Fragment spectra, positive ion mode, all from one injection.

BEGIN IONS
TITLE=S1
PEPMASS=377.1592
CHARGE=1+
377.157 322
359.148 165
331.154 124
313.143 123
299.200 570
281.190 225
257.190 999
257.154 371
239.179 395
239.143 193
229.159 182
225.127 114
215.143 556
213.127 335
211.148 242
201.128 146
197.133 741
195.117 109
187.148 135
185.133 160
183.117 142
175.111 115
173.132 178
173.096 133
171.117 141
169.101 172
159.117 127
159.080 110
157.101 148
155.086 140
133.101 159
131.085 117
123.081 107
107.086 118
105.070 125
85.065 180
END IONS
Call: Ion formula C20H25O7+; adduct and structure open. tR 386 s.
Assigned peaks: m/z 377.157 C20H25O7+ precursor; m/z 313.143 C19H21O4+; m/z 257.154 C17H21O2+; m/z 239.143 C17H19O+; m/z 229.159 C16H21O+; m/z 225.127 C16H17O+; m/z 215.143 C15H19O+; m/z 213.127 C15H17O+; m/z 211.148 C16H19+; m/z 201.128 C14H17O+; m/z 197.133 C15H17+; m/z 195.117 C15H15+; m/z 187.148 C14H19+; m/z 185.133 C14H17+; m/z 183.117 C14H15+; m/z 175.111 C12H15O+; m/z 173.132 C13H17+; m/z 173.096 C12H13O+; m/z 171.117 C13H15+; m/z 169.101 C13H13+; m/z 159.117 C12H15+; m/z 159.080 C11H11O+; m/z 157.101 C12H13+; m/z 155.086 C12H11+; m/z 133.101 C10H13+; m/z 131.085 C10H11+; m/z 123.081 C8H11O+; m/z 107.086 C8H11+; m/z 105.070 C8H9+; m/z 85.065 C5H9O+

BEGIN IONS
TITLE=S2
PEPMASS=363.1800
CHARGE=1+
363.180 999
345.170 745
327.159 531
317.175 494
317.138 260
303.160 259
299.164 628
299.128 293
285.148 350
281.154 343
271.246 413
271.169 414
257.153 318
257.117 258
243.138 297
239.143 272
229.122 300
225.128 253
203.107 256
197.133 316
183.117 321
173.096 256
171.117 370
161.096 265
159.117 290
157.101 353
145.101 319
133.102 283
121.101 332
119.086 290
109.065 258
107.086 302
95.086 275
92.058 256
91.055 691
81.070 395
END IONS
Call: Likely formula C20H26O6 ([M+H]+, ion C20H27O6+). tR 386 s.
Assigned peaks: m/z 363.180 C20H27O6+ precursor; m/z 345.170 C20H25O5+; m/z 327.159 C20H23O4+; m/z 317.138 C18H21O5+; m/z 303.160 C18H23O4+; m/z 285.148 C18H21O3+; m/z 281.154 C19H21O2+; m/z 257.117 C16H17O3+; m/z 243.138 C16H19O2+; m/z 239.143 C17H19O+; m/z 229.122 C15H17O2+; m/z 225.128 C16H17O+; m/z 203.107 C13H15O2+; m/z 197.133 C15H17+; m/z 183.117 C14H15+; m/z 173.096 C12H13O+; m/z 171.117 C13H15+; m/z 161.096 C11H13O+; m/z 159.117 C12H15+; m/z 157.101 C12H13+; m/z 145.101 C11H13+; m/z 133.102 C10H13+; m/z 121.101 C9H13+; m/z 119.086 C9H11+; m/z 109.065 C7H9O+; m/z 107.086 C8H11+; m/z 95.086 C7H11+; m/z 91.055 C7H7+; m/z 81.070 C6H9+

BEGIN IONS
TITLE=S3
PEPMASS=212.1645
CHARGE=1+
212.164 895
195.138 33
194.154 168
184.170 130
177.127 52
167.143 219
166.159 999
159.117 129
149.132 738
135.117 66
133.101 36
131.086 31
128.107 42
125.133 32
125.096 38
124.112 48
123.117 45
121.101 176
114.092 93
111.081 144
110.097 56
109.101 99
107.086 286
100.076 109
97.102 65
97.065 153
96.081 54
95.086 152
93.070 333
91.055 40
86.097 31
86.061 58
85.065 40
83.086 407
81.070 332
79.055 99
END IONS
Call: Ion formula C12H22NO2+; adduct and structure open. tR 387 s.
Assigned peaks: m/z 212.164 C12H22NO2+ precursor; m/z 194.154 C12H20NO+; m/z 184.170 C11H22NO+; m/z 177.127 C12H17O+; m/z 167.143 C11H19O+; m/z 166.159 C11H20N+; m/z 159.117 C12H15+; m/z 149.132 C11H17+; m/z 135.117 C10H15+; m/z 128.107 C7H14NO+; m/z 124.112 C8H14N+; m/z 123.117 C9H15+; m/z 121.101 C9H13+; m/z 114.092 C6H12NO+; m/z 111.081 C7H11O+; m/z 110.097 C7H12N+; m/z 109.101 C8H13+; m/z 107.086 C8H11+; m/z 100.076 C5H10NO+; m/z 97.102 C7H13+; m/z 97.065 C6H9O+; m/z 96.081 C6H10N+; m/z 95.086 C7H11+; m/z 93.070 C7H9+; m/z 91.055 C7H7+; m/z 86.061 C4H8NO+; m/z 83.086 C6H11+; m/z 81.070 C6H9+; m/z 79.055 C6H7+
Structure candidates, most likely first: azacyclotridecane-2,13-dione, O=C1CCCCCCCCCCC(=O)N1 as [M+H]+ (0.16); 12-amino-12-oxododecanoic acid, NC(=O)CCCCCCCCCCC(=O)O as [M+H-H2O]+ (in silico) (0.09); other (0.75)

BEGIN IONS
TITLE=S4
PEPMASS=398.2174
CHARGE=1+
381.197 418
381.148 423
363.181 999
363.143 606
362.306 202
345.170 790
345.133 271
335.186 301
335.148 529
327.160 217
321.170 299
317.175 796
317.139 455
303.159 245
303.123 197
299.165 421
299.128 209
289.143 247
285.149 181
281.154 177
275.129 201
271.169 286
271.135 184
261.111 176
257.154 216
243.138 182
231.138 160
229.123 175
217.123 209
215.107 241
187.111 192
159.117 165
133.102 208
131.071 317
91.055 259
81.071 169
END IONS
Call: Likely formula C20H28O7 ([M+NH4]+, ion C20H32NO7+). tR 388 s.
Assigned peaks: m/z 363.181 C20H27O6+; m/z 345.170 C20H25O5+; m/z 335.186 C19H27O5+; m/z 327.160 C20H23O4+; m/z 321.170 C18H25O5+; m/z 317.175 C19H25O4+; m/z 317.139 C18H21O5+; m/z 303.159 C18H23O4+; m/z 303.123 C17H19O5+; m/z 299.165 C19H23O3+; m/z 299.128 C18H19O4+; m/z 285.149 C18H21O3+; m/z 281.154 C19H21O2+; m/z 257.154 C17H21O2+; m/z 231.138 C15H19O2+; m/z 217.123 C14H17O2+; m/z 215.107 C14H15O2+; m/z 187.111 C13H15O+; m/z 159.117 C12H15+; m/z 133.102 C10H13+; m/z 131.071 C6H11O3+; m/z 91.055 C7H7+; m/z 81.071 C6H9+

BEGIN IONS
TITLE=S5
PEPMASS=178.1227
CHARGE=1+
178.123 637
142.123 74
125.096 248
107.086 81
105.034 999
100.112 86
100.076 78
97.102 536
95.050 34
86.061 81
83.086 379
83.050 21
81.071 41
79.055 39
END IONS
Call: Ion formula C11H16NO+; adduct and structure open. tR 389 s.
Assigned peaks: m/z 178.123 C11H16NO+ precursor; m/z 125.096 C8H13O+; m/z 107.086 C8H11+; m/z 105.034 C7H5O+; m/z 100.076 C5H10NO+; m/z 97.102 C7H13+; m/z 86.061 C4H8NO+; m/z 83.086 C6H11+; m/z 81.071 C6H9+

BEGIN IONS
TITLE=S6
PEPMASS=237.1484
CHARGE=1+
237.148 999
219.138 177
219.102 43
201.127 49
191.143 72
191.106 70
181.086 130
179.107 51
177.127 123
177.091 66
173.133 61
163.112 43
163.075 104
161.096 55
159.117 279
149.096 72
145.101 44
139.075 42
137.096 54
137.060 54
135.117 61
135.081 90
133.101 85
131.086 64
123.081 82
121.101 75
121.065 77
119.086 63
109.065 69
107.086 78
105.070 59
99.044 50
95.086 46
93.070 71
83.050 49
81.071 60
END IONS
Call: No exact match. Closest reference: parthenolide, C=C1C(=O)OC2C1CCC(C)=CCCC1(C)OC21 ([M+H]+ 249.1485), shifted by -12.0000 (-C). Formula C14H20O3, [M+H]+. The scaffold is a hypothesis. tR 392 s.
Assigned peaks: m/z 237.148 C14H21O3+ precursor; m/z 219.138 C14H19O2+; m/z 201.127 C14H17O+; m/z 191.143 C13H19O+; m/z 191.106 C12H15O2+; m/z 179.107 C11H15O2+; m/z 177.127 C12H17O+; m/z 177.091 C11H13O2+; m/z 173.133 C13H17+; m/z 163.112 C11H15O+; m/z 163.075 C10H11O2+; m/z 161.096 C11H13O+; m/z 159.117 C12H15+; m/z 149.096 C10H13O+; m/z 145.101 C11H13+; m/z 139.075 C8H11O2+; m/z 137.060 C8H9O2+; m/z 135.117 C10H15+; m/z 135.081 C9H11O+; m/z 133.101 C10H13+; m/z 131.086 C10H11+; m/z 123.081 C8H11O+; m/z 121.101 C9H13+; m/z 121.065 C8H9O+; m/z 119.086 C9H11+; m/z 109.065 C7H9O+; m/z 107.086 C8H11+; m/z 105.070 C8H9+; m/z 95.086 C7H11+; m/z 93.070 C7H9+; m/z 81.071 C6H9+

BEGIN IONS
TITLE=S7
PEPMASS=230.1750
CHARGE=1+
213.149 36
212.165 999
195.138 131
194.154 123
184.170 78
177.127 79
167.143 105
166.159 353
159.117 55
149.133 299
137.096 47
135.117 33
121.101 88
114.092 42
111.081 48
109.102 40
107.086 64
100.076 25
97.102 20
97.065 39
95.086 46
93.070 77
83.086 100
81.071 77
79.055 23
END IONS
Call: Likely formula C12H23NO3 ([M+H]+, ion C12H24NO3+). Likely class: Fatty Acyls. tR 396 s.
Assigned peaks: m/z 212.165 C12H22NO2+; m/z 195.138 C12H19O2+; m/z 194.154 C12H20NO+; m/z 184.170 C11H22NO+; m/z 177.127 C12H17O+; m/z 167.143 C11H19O+; m/z 166.159 C11H20N+; m/z 159.117 C12H15+; m/z 149.133 C11H17+; m/z 137.096 C9H13O+; m/z 121.101 C9H13+; m/z 114.092 C6H12NO+; m/z 111.081 C7H11O+; m/z 109.102 C8H13+; m/z 107.086 C8H11+; m/z 95.086 C7H11+; m/z 93.070 C7H9+; m/z 83.086 C6H11+; m/z 81.071 C6H9+
Structure candidates for C12H23NO3 [M+H]+, most likely first: 12-amino-12-oxododecanoic acid, NC(=O)CCCCCCCCCCC(=O)O (in silico) (0.21); other (0.79)

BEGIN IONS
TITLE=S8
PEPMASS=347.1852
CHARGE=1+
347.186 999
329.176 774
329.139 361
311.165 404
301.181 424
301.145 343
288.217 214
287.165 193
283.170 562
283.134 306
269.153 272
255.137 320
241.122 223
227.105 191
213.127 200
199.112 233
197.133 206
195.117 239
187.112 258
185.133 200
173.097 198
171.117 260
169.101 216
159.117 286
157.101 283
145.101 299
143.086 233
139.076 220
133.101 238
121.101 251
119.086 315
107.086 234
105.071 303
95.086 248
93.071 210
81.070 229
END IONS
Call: Ion formula C20H27O5+; adduct and structure open. tR 400 s.
Assigned peaks: m/z 347.186 C20H27O5+ precursor; m/z 329.176 C20H25O4+; m/z 311.165 C20H23O3+; m/z 301.181 C19H25O3+; m/z 301.145 C18H21O4+; m/z 287.165 C18H23O3+; m/z 283.170 C19H23O2+; m/z 283.134 C18H19O3+; m/z 241.122 C16H17O2+; m/z 213.127 C15H17O+; m/z 199.112 C14H15O+; m/z 197.133 C15H17+; m/z 195.117 C15H15+; m/z 187.112 C13H15O+; m/z 185.133 C14H17+; m/z 173.097 C12H13O+; m/z 171.117 C13H15+; m/z 169.101 C13H13+; m/z 159.117 C12H15+; m/z 157.101 C12H13+; m/z 145.101 C11H13+; m/z 143.086 C11H11+; m/z 139.076 C8H11O2+; m/z 133.101 C10H13+; m/z 121.101 C9H13+; m/z 119.086 C9H11+; m/z 107.086 C8H11+; m/z 105.071 C8H9+; m/z 95.086 C7H11+; m/z 93.071 C7H9+; m/z 81.070 C6H9+

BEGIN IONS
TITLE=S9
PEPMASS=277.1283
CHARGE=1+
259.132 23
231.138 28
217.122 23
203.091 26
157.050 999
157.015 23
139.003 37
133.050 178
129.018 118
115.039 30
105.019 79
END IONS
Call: Neutral formula C12H20O7 ([M+H]+); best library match Triethyl citrate, SMILES CCOC(=O)CC(O)(CC(=O)OCC)C(=O)OCC. Belongs to Carboxylic acids and derivatives. tR 400 s.
Assigned peaks: m/z 203.091 C9H15O5+; m/z 157.050 C7H9O4+; m/z 133.050 C5H9O4+; m/z 129.018 C5H5O4+; m/z 115.039 C5H7O3+; m/z 105.019 C3H5O4+

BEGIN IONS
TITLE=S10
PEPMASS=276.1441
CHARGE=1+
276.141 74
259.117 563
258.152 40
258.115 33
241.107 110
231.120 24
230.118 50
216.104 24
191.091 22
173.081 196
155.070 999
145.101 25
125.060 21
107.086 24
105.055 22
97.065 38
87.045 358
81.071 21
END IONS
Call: Likely formula C12H18O6 ([M+NH4]+, ion C12H22NO6+). tR 402 s.
Assigned peaks: m/z 241.107 C12H17O5+; m/z 173.081 C8H13O4+; m/z 155.070 C8H11O3+; m/z 87.045 C4H7O2+
Structure candidates for C12H18O6 [M+NH4]+, most likely first: 4,8,12-trimethyl-1,5,9-trioxacyclododecane-2,6,10-trione, CC1CC(=O)OC(C)CC(=O)OC(C)CC(=O)O1 (0.48); 3,8,12-trimethyl-1,5,9-trioxacyclododecane-2,6,10-trione, CC1CC(=O)OCC(C)C(=O)OC(C)CC(=O)O1 (0.06); 3-(3-but-3-enoyloxybutanoyloxy)butanoic acid, C=CCC(=O)OC(C)CC(=O)OC(C)CC(=O)O (0.03); other (0.43)

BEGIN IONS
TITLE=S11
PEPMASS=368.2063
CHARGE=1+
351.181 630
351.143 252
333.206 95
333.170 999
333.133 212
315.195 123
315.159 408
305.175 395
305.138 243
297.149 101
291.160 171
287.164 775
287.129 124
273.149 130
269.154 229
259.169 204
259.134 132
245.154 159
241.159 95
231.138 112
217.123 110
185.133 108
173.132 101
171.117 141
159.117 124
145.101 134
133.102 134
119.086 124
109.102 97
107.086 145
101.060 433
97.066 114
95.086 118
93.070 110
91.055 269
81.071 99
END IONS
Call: Likely formula C19H26O6 ([M+NH4]+, ion C19H30NO6+). tR 412 s.
Assigned peaks: m/z 351.181 C19H27O6+; m/z 333.170 C19H25O5+; m/z 315.159 C19H23O4+; m/z 305.175 C18H25O4+; m/z 297.149 C19H21O3+; m/z 291.160 C17H23O4+; m/z 287.129 C17H19O4+; m/z 273.149 C17H21O3+; m/z 269.154 C18H21O2+; m/z 259.169 C17H23O2+; m/z 259.134 C16H19O3+; m/z 245.154 C16H21O2+; m/z 241.159 C17H21O+; m/z 231.138 C15H19O2+; m/z 217.123 C14H17O2+; m/z 185.133 C14H17+; m/z 173.132 C13H17+; m/z 171.117 C13H15+; m/z 159.117 C12H15+; m/z 145.101 C11H13+; m/z 133.102 C10H13+; m/z 119.086 C9H11+; m/z 109.102 C8H13+; m/z 107.086 C8H11+; m/z 101.060 C5H9O2+; m/z 97.066 C6H9O+; m/z 95.086 C7H11+; m/z 93.070 C7H9+; m/z 91.055 C7H7+; m/z 81.071 C6H9+

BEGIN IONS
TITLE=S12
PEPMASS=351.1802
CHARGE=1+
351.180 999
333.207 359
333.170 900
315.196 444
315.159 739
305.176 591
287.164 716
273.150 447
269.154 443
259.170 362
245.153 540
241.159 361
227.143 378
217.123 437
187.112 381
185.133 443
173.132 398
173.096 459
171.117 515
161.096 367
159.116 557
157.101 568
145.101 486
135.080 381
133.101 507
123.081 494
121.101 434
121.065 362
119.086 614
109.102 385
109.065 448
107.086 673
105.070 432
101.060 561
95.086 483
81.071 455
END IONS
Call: Ion formula C19H27O6+; adduct and structure open. tR 413 s.
Assigned peaks: m/z 351.180 C19H27O6+ precursor; m/z 333.170 C19H25O5+; m/z 315.159 C19H23O4+; m/z 305.176 C18H25O4+; m/z 287.164 C18H23O3+; m/z 273.150 C17H21O3+; m/z 269.154 C18H21O2+; m/z 259.170 C17H23O2+; m/z 241.159 C17H21O+; m/z 227.143 C16H19O+; m/z 217.123 C14H17O2+; m/z 187.112 C13H15O+; m/z 185.133 C14H17+; m/z 173.132 C13H17+; m/z 173.096 C12H13O+; m/z 171.117 C13H15+; m/z 161.096 C11H13O+; m/z 159.116 C12H15+; m/z 157.101 C12H13+; m/z 145.101 C11H13+; m/z 135.080 C9H11O+; m/z 133.101 C10H13+; m/z 123.081 C8H11O+; m/z 121.101 C9H13+; m/z 121.065 C8H9O+; m/z 119.086 C9H11+; m/z 109.102 C8H13+; m/z 109.065 C7H9O+; m/z 107.086 C8H11+; m/z 105.070 C8H9+; m/z 101.060 C5H9O2+; m/z 95.086 C7H11+; m/z 81.071 C6H9+

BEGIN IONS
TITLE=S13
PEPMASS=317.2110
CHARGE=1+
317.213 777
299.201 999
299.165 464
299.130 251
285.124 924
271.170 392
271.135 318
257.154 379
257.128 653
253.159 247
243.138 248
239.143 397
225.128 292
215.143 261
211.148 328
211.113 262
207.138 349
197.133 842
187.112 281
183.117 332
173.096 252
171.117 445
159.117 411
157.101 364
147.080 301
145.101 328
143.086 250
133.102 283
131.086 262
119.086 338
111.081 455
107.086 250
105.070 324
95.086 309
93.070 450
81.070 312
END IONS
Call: Ion formula C20H29O3+; adduct and structure open. tR 413 s.
Assigned peaks: m/z 317.213 C20H29O3+ precursor; m/z 299.201 C20H27O2+; m/z 271.170 C18H23O2+; m/z 257.154 C17H21O2+; m/z 253.159 C18H21O+; m/z 243.138 C16H19O2+; m/z 239.143 C17H19O+; m/z 215.143 C15H19O+; m/z 211.148 C16H19+; m/z 207.138 C13H19O2+; m/z 197.133 C15H17+; m/z 187.112 C13H15O+; m/z 183.117 C14H15+; m/z 173.096 C12H13O+; m/z 171.117 C13H15+; m/z 159.117 C12H15+; m/z 157.101 C12H13+; m/z 147.080 C10H11O+; m/z 145.101 C11H13+; m/z 143.086 C11H11+; m/z 133.102 C10H13+; m/z 131.086 C10H11+; m/z 119.086 C9H11+; m/z 111.081 C7H11O+; m/z 107.086 C8H11+; m/z 105.070 C8H9+; m/z 95.086 C7H11+; m/z 93.070 C7H9+; m/z 81.070 C6H9+

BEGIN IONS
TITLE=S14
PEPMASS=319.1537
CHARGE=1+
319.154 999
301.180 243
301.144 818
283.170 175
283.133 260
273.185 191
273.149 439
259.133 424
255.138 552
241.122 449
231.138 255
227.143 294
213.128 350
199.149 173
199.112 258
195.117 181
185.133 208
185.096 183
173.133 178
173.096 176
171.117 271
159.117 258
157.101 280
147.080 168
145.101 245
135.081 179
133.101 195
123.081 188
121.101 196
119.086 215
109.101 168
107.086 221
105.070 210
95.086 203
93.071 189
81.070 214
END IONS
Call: Ion formula C18H23O5+; adduct and structure open. tR 414 s.
Assigned peaks: m/z 319.154 C18H23O5+ precursor; m/z 301.144 C18H21O4+; m/z 283.133 C18H19O3+; m/z 273.149 C17H21O3+; m/z 259.133 C16H19O3+; m/z 255.138 C17H19O2+; m/z 241.122 C16H17O2+; m/z 213.128 C15H17O+; m/z 199.149 C15H19+; m/z 199.112 C14H15O+; m/z 195.117 C15H15+; m/z 185.133 C14H17+; m/z 185.096 C13H13O+; m/z 173.133 C13H17+; m/z 173.096 C12H13O+; m/z 171.117 C13H15+; m/z 159.117 C12H15+; m/z 157.101 C12H13+; m/z 147.080 C10H11O+; m/z 145.101 C11H13+; m/z 135.081 C9H11O+; m/z 133.101 C10H13+; m/z 123.081 C8H11O+; m/z 121.101 C9H13+; m/z 119.086 C9H11+; m/z 109.101 C8H13+; m/z 107.086 C8H11+; m/z 105.070 C8H9+; m/z 95.086 C7H11+; m/z 93.071 C7H9+; m/z 81.070 C6H9+

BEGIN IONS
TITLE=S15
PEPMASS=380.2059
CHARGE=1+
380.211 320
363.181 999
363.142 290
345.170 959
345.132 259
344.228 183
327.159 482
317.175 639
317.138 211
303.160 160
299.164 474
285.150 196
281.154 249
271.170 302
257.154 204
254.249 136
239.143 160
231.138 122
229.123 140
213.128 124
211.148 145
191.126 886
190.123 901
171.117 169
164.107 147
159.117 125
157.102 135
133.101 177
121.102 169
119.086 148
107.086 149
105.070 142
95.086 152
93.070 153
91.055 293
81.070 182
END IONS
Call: Ion formula C20H30NO6+; adduct and structure open. tR 417 s.
Assigned peaks: m/z 380.211 C20H30NO6+ precursor; m/z 363.181 C20H27O6+; m/z 345.170 C20H25O5+; m/z 327.159 C20H23O4+; m/z 317.175 C19H25O4+; m/z 303.160 C18H23O4+; m/z 299.164 C19H23O3+; m/z 285.150 C18H21O3+; m/z 281.154 C19H21O2+; m/z 271.170 C18H23O2+; m/z 257.154 C17H21O2+; m/z 239.143 C17H19O+; m/z 231.138 C15H19O2+; m/z 229.123 C15H17O2+; m/z 213.128 C15H17O+; m/z 211.148 C16H19+; m/z 190.123 C12H16NO+; m/z 171.117 C13H15+; m/z 164.107 C10H14NO+; m/z 159.117 C12H15+; m/z 157.102 C12H13+; m/z 133.101 C10H13+; m/z 121.102 C9H13+; m/z 119.086 C9H11+; m/z 107.086 C8H11+; m/z 105.070 C8H9+; m/z 95.086 C7H11+; m/z 93.070 C7H9+; m/z 91.055 C7H7+; m/z 81.070 C6H9+

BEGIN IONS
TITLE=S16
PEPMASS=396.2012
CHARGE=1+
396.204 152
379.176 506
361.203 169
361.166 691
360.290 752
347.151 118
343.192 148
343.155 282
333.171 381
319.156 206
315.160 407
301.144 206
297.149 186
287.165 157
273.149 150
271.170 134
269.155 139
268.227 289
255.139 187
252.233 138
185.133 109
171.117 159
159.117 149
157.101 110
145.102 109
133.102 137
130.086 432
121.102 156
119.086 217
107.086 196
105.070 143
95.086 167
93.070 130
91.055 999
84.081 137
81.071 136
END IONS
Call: Ion formula C20H30NO7+; adduct and structure open. tR 422 s.
Assigned peaks: m/z 396.204 C20H30NO7+ precursor; m/z 379.176 C20H27O7+; m/z 361.166 C20H25O6+; m/z 343.155 C20H23O5+; m/z 333.171 C19H25O5+; m/z 319.156 C18H23O5+; m/z 315.160 C19H23O4+; m/z 301.144 C18H21O4+; m/z 297.149 C19H21O3+; m/z 287.165 C18H23O3+; m/z 273.149 C17H21O3+; m/z 271.170 C18H23O2+; m/z 269.155 C18H21O2+; m/z 255.139 C17H19O2+; m/z 185.133 C14H17+; m/z 171.117 C13H15+; m/z 159.117 C12H15+; m/z 157.101 C12H13+; m/z 145.102 C11H13+; m/z 133.102 C10H13+; m/z 121.102 C9H13+; m/z 119.086 C9H11+; m/z 107.086 C8H11+; m/z 105.070 C8H9+; m/z 95.086 C7H11+; m/z 93.070 C7H9+; m/z 91.055 C7H7+; m/z 81.071 C6H9+

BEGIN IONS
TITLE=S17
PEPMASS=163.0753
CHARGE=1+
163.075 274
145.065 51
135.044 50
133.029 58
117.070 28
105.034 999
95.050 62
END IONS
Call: Ion formula C10H11O2+; adduct and structure open. tR 425 s.
Assigned peaks: m/z 163.075 C10H11O2+ precursor; m/z 145.065 C10H9O+; m/z 135.044 C8H7O2+; m/z 133.029 C8H5O2+; m/z 105.034 C7H5O+; m/z 95.050 C6H7O+

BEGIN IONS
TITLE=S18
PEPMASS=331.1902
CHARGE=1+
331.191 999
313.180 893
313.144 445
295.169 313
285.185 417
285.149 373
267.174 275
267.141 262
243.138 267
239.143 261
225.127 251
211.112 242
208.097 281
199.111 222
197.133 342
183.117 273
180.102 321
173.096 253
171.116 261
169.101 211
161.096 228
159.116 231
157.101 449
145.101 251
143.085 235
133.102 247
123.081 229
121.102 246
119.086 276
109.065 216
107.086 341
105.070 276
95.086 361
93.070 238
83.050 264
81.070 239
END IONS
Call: Ion formula C20H27O4+; adduct and structure open. tR 426 s.
Assigned peaks: m/z 331.191 C20H27O4+ precursor; m/z 313.180 C20H25O3+; m/z 285.185 C19H25O2+; m/z 285.149 C18H21O3+; m/z 239.143 C17H19O+; m/z 225.127 C16H17O+; m/z 211.112 C15H15O+; m/z 197.133 C15H17+; m/z 183.117 C14H15+; m/z 173.096 C12H13O+; m/z 171.116 C13H15+; m/z 169.101 C13H13+; m/z 161.096 C11H13O+; m/z 159.116 C12H15+; m/z 157.101 C12H13+; m/z 145.101 C11H13+; m/z 143.085 C11H11+; m/z 133.102 C10H13+; m/z 123.081 C8H11O+; m/z 121.102 C9H13+; m/z 119.086 C9H11+; m/z 109.065 C7H9O+; m/z 107.086 C8H11+; m/z 105.070 C8H9+; m/z 95.086 C7H11+; m/z 93.070 C7H9+; m/z 83.050 C5H7O+; m/z 81.070 C6H9+

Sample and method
Source given for the study: environmental samples
MS platform: Q Exactive
Preparation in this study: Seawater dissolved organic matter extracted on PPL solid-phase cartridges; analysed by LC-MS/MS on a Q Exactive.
This injection: extract: PPL solid phase extraction; setting: coastal survey (MBHUI); material: seawater dissolved organic matter (PPL extract)
Project: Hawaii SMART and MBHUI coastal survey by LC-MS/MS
Tags: DOM, Hawaii, Non-targeted LC-MS/MS
MassIVE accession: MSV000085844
